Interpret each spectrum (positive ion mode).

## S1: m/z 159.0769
    113.0715|100 C5H9N2O+ (CH2O2 lost)
    114.0555|9 C5H8NO2+ (CH3NO lost)
    115.0871|56 C5H11N2O+ (CO2 lost)
    117.0664|11 C4H9N2O2+ (C2H2O lost)
    141.0666|11 C6H9N2O2+ (H2O lost)
Interpretation: Likely formula C6H10N2O3 ([M+H]+, ion C6H11N2O3+). Likely class: Carboxylic acids and derivatives. It comes off at 246 s.

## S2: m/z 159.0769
    113.0712|100 C5H9N2O+ (CH2O2 lost)
    114.0551|16 C5H8NO2+ (CH3NO lost)
    115.0868|97 C5H11N2O+ (CO2 lost)
    117.0660|11 C4H9N2O2+ (C2H2O lost)
    141.0663|16 C6H9N2O2+ (H2O lost)
Interpretation: Likely formula C6H10N2O3 ([M+H]+, ion C6H11N2O3+). It comes off at 247 s.

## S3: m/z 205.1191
    177.1279|21
    187.1085|100 C8H15N2O3+ (H2O lost)
    188.0923|17 C8H14NO4+ (NH3 lost)
Interpretation: Composition C8H17N2O4+; not identified further. It comes off at 269 s.

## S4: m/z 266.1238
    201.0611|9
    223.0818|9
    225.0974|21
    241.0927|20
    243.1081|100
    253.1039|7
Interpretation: Not annotated. It comes off at 289 s.

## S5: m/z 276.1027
    200.0856|100 C13H11FN+ (C2H4O3 lost)
    232.1118|13 C14H15FNO+ (CO2 lost)
    244.0754|46 C14H11FNO2+ (CH4O lost)
Interpretation: Likely formula C15H14FNO3 ([M+H]+, ion C15H15FNO3+). It comes off at 302 s.
Ranked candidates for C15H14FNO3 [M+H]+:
- 0.09 COC1CCc2nc3ccc(F)cc3c(C(=O)O)c2C1
- 0.05 COC(=O)c1cnc(C)cc1-c1cc(CO)ccc1F
- 0.04 COC1CCc2nc3c(F)cccc3c(C(=O)O)c2C1
- 0.04 COC1CCc2nc3cc(F)ccc3c(C(=O)O)c2C1
- 0.78 not listed

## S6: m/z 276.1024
    200.0859|100 C13H11FN+ (C2H4O3 lost)
    232.1122|14 C14H15FNO+ (CO2 lost)
    244.0758|47 C14H11FNO2+ (CH4O lost)
Interpretation: Likely formula C15H14FNO3 ([M+H]+, ion C15H15FNO3+). It comes off at 303 s.
Ranked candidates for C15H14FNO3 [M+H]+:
- 0.10 COC1CCc2nc3ccc(F)cc3c(C(=O)O)c2C1
- 0.05 COC(=O)c1cnc(C)cc1-c1cc(CO)ccc1F
- 0.04 COC1CCc2nc3cc(F)ccc3c(C(=O)O)c2C1
- 0.04 COC1CCc2nc3c(F)cccc3c(C(=O)O)c2C1
- 0.77 not listed

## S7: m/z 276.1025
    200.0859|100 C13H11FN+ (C2H4O3 lost)
    232.1121|14 C14H15FNO+ (CO2 lost)
    244.0758|47 C14H11FNO2+ (CH4O lost)
Interpretation: Likely formula C15H14FNO3 ([M+H]+, ion C15H15FNO3+). It comes off at 309 s.
Ranked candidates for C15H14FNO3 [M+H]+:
- 0.10 COC1CCc2nc3ccc(F)cc3c(C(=O)O)c2C1
- 0.05 COC(=O)c1cnc(C)cc1-c1cc(CO)ccc1F
- 0.04 COC1CCc2nc3c(F)cccc3c(C(=O)O)c2C1
- 0.04 COC1CCc2nc3cc(F)ccc3c(C(=O)O)c2C1
- 0.77 not listed

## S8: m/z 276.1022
    200.0860|100 C13H11FN+ (C2H4O3 lost)
    232.1122|14 C14H15FNO+ (CO2 lost)
    244.0759|48 C14H11FNO2+ (CH4O lost)
Interpretation: Likely formula C15H14FNO3 ([M+H]+, ion C15H15FNO3+). It comes off at 310 s.
Ranked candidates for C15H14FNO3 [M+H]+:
- 0.10 COC1CCc2nc3ccc(F)cc3c(C(=O)O)c2C1
- 0.05 COC(=O)c1cnc(C)cc1-c1cc(CO)ccc1F
- 0.04 COC1CCc2nc3cc(F)ccc3c(C(=O)O)c2C1
- 0.04 COC1CCc2nc3c(F)cccc3c(C(=O)O)c2C1
- 0.77 not listed

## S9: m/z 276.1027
    200.0851|100 C13H11FN+ (C2H4O3 lost)
    232.1113|13 C14H15FNO+ (CO2 lost)
    244.0748|49 C14H11FNO2+ (CH4O lost)
Interpretation: Likely formula C15H14FNO3 ([M+H]+, ion C15H15FNO3+). It comes off at 311 s.
Ranked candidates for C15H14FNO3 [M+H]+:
- 0.10 COC1CCc2nc3ccc(F)cc3c(C(=O)O)c2C1
- 0.05 COC(=O)c1cnc(C)cc1-c1cc(CO)ccc1F
- 0.04 COC1CCc2nc3cc(F)ccc3c(C(=O)O)c2C1
- 0.04 COC1CCc2nc3c(F)cccc3c(C(=O)O)c2C1
- 0.77 not listed

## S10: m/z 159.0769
    113.0711|51 C5H9N2O+ (CH2O2 lost)
    114.0550|11 C5H8NO2+ (CH3NO lost)
    115.0867|100 C5H11N2O+ (CO2 lost)
    141.0662|23 C6H9N2O2+ (H2O lost)
    142.0980|15
Interpretation: Likely formula C6H10N2O3 ([M+H]+, ion C6H11N2O3+). It comes off at 345 s.

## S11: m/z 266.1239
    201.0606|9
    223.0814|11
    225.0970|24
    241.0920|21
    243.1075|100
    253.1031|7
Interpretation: No confident match or formula. It comes off at 351 s.

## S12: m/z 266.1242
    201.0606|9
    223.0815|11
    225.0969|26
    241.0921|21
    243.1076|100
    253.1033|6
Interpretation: Not annotated. It comes off at 366 s.

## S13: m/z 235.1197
    110.0712|88 C5H8N3+ (C6H7NO2 lost)
    138.0665|9 C6H8N3O+ (C5H7NO lost)
    162.1028|100 C9H12N3+ (C2H3NO2 lost)
    166.0613|91 C7H8N3O2+ (C4H7N lost)
    179.1068|48
    190.0976|20 C10H12N3O+ (CH3NO lost)
    207.1242|77 C10H15N4O+ (CO lost)
    217.1086|29 C11H13N4O+ (H2O lost)
    218.0922|6
Interpretation: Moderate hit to Cyclo(his-pro), C1(Cc2cnc[nH]2)NC(=O)C2CCCN2C1=O; C11H14N4O2 as [M+H]+. The formula is firmer than the structure. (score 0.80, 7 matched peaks). It comes off at 378 s.

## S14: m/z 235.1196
    110.0714|89 C5H8N3+ (C6H7NO2 lost)
    138.0665|7 C6H8N3O+ (C5H7NO lost)
    162.1030|100 C9H12N3+ (C2H3NO2 lost)
    166.0616|92 C7H8N3O2+ (C4H7N lost)
    179.1071|28
    190.0980|21 C10H12N3O+ (CH3NO lost)
    207.1246|80 C10H15N4O+ (CO lost)
    217.1089|26 C11H13N4O+ (H2O lost)
    218.0928|5
Interpretation: [M+H]+ of C11H14N4O2. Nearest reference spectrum Cyclo(his-pro), O=C1NC(Cc2cnc[nH]2)C(=O)N2CCCC12; the fit is partial, so an isomer is as likely. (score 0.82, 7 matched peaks). It comes off at 379 s.

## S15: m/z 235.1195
    110.0711|94 C5H8N3+ (C6H7NO2 lost)
    138.0661|8 C6H8N3O+ (C5H7NO lost)
    162.1026|100 C9H12N3+ (C2H3NO2 lost)
    166.0611|96 C7H8N3O2+ (C4H7N lost)
    179.1067|22
    190.0976|21 C10H12N3O+ (CH3NO lost)
    207.1240|78 C10H15N4O+ (CO lost)
    217.1085|28 C11H13N4O+ (H2O lost)
    218.0927|5
Interpretation: C11H14N4O2, [M+H]+: Cyclo(his-pro) or an isomer (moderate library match). O=C1NC(Cc2cnc[nH]2)C(=O)N2CCCC12. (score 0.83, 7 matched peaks). It comes off at 380 s.

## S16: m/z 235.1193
    110.0717|93 C5H8N3+ (C6H7NO2 lost)
    138.0669|8
    162.1034|100
    166.0620|95 C7H8N3O2+ (C4H7N lost)
    179.1076|13
    190.0984|20 C10H12N3O+ (CH3NO lost)
    191.1302|4
    207.1250|82 C10H15N4O+ (CO lost)
    217.1095|26 C11H13N4O+ (H2O lost)
    218.0934|5
Interpretation: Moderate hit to Cyclo(his-pro), O=C1NC(Cc2cnc[nH]2)C(=O)N2CCCC12; C11H14N4O2 as [M+H]+. The formula is firmer than the structure. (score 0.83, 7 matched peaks). It comes off at 385 s.

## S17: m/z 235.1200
    110.0714|95 C5H8N3+ (C6H7NO2 lost)
    138.0667|9 C6H8N3O+ (C5H7NO lost)
    162.1031|100 C9H12N3+ (C2H3NO2 lost)
    166.0616|99 C7H8N3O2+ (C4H7N lost)
    179.1073|16
    190.0980|21 C10H12N3O+ (CH3NO lost)
    207.1245|81 C10H15N4O+ (CO lost)
    217.1089|28 C11H13N4O+ (H2O lost)
    218.0928|6
Interpretation: Level 3: C11H14N4O2 | [M+H]+ | Cyclo(his-pro) or isomer | N1C(=O)C2CCCN2C(=O)C1Cc1cnc[nH]1. Class: Organic acids and derivatives > Carboxylic acids and derivatives. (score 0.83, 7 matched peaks). It comes off at 386 s.

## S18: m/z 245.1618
    113.0710|6 C5H9N2O+ (C5H12N2O2 lost)
    115.0868|20 C5H11N2O+ (C5H10N2O2 lost)
    139.0869|12 C7H11N2O+ (C3H10N2O2 lost)
    141.1025|17 C7H13N2O+ (C3H8N2O2 lost)
    157.0975|46 C7H13N2O2+ (C3H8N2O lost)
    158.0816|100 C7H12NO3+ (C3H9N3 lost)
    175.1082|20 C7H15N2O3+ (C3H6N2 lost)
    181.0976|21 C9H13N2O2+ (CH8N2O lost)
    200.1033|31 C8H14N3O3+ (C2H7N lost)
    203.1507|25 C8H19N4O2+ (C2H2O lost)
    213.1239|19
    227.0854|8
    227.1536|12
    228.1347|61 C10H18N3O3+ (NH3 lost)
Interpretation: Likely formula C10H20N4O3 ([M+H]+, ion C10H21N4O3+). Likely class: Carboxylic acids and derivatives. It comes off at 397 s.

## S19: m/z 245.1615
    113.0713|6 C5H9N2O+ (C5H12N2O2 lost)
    115.0866|21 C5H11N2O+ (C5H10N2O2 lost)
    139.0869|12 C7H11N2O+ (C3H10N2O2 lost)
    141.1025|18 C7H13N2O+ (C3H8N2O2 lost)
    157.0974|44 C7H13N2O2+ (C3H8N2O lost)
    158.0815|100 C7H12NO3+ (C3H9N3 lost)
    175.1079|19 C7H15N2O3+ (C3H6N2 lost)
    181.0973|8 C9H13N2O2+ (CH8N2O lost)
    183.0770|6
    200.1033|33 C8H14N3O3+ (C2H7N lost)
    203.1505|26 C8H19N4O2+ (C2H2O lost)
    213.1236|16
    227.1526|11
    228.1346|59 C10H18N3O3+ (NH3 lost)
Interpretation: Likely formula C10H20N4O3 ([M+H]+, ion C10H21N4O3+). It comes off at 399 s.

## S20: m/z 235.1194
    110.0716|98 C5H8N3+ (C6H7NO2 lost)
    138.0666|10 C6H8N3O+ (C5H7NO lost)
    162.1033|100
    166.0618|97 C7H8N3O2+ (C4H7N lost)
    179.1074|41
    190.0983|21 C10H12N3O+ (CH3NO lost)
    191.1296|5
    207.1249|80 C10H15N4O+ (CO lost)
    217.1094|28 C11H13N4O+ (H2O lost)
    218.0934|7
Interpretation: Tentative: Cyclo(his-pro) (C11H14N4O2, [M+H]+), O=C1NC(Cc2cnc[nH]2)C(=O)N2CCCC12, or a close isomer. (Organic acids and derivatives > Carboxylic acids and derivatives). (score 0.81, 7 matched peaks). It comes off at 401 s.

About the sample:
Organism: Actinomycetes
Preparation in this study: Actinomycete culture extracts (ethyl acetate, DCM/MeOH and other fractions); UltiMate 3000 UPLC with Bruker Maxis Q-TOF, ESI.
This injection: extract: dichloromethane/methanol
Dataset: T ISH SEVEN STRAIN MODELLING
